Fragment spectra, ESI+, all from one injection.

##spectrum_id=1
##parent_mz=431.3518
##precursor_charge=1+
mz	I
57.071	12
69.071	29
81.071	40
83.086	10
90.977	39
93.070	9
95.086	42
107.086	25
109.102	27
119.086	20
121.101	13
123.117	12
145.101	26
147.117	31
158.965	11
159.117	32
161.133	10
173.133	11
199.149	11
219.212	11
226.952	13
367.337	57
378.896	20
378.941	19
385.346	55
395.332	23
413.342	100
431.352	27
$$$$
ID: Likely formula C28H46O3 ([M+H]+, ion C28H47O3+). Estimated probability 0.83. It comes off at 399 s.
Assigned peaks: 57.071 C4H9+; 69.071 C5H9+; 81.071 C6H9+; 83.086 C6H11+; 93.070 C7H9+; 95.086 C7H11+; 107.086 C8H11+; 109.102 C8H13+; 119.086 C9H11+; 121.101 C9H13+; 123.117 C9H15+; 145.101 C11H13+; 147.117 C11H15+; 159.117 C12H15+; 161.133 C12H17+; 173.133 C13H17+; 199.149 C15H19+; 219.212 C16H27+; 367.337 C27H43+ loss of CH2O2 + H2O; 385.346 C27H45O+ loss of CH2O2; 395.332 C28H43O+ loss of 2 H2O; 413.342 C28H45O2+ loss of H2O; 431.352 C28H47O3+ (precursor)
Possible structures for C28H46O3 [M+H]+ (probability): 4alpha-carboxy-5alpha-cholest-8-ene-3beta-ol, CC(C)CCCC(C)C1CCC2C3=C(CCC21C)C1(C)CCC(O)C(C(=O)O)C1CC3: 0.07; CC(C)CCCC(C)C1CCC2C3CC4OC(=O)OC45CCCCC5(C)C3CCC12C: 0.04; something else: 0.89

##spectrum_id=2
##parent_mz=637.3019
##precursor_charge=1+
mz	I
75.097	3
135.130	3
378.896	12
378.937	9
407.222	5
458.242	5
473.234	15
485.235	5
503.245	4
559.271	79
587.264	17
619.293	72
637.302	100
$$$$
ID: Likely formula C37H40N4O6 ([M+H]+, ion C37H41N4O6+). Estimated probability 0.94. It comes off at 402 s.
Assigned peaks: 407.222 C26H31O4+; 559.271 C35H35N4O3+ loss of C2H6O3; 619.293 C37H39N4O5+ loss of H2O; 637.302 C37H41N4O6+ (precursor)

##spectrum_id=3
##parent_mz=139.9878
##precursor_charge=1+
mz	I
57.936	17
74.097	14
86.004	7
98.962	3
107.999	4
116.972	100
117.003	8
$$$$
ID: Unassigned. It comes off at 397 s.

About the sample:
Species: Croton meridionalis
Mass spectrometer: Q Exactive
Preparation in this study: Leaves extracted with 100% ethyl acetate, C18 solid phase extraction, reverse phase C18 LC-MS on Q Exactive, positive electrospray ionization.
Material: leaves
Method: Q Exactive, reverse phase C18, ESI positive
Extract: ethyl acetate (100%)
Project: sdiv ecometabolomics toydataset
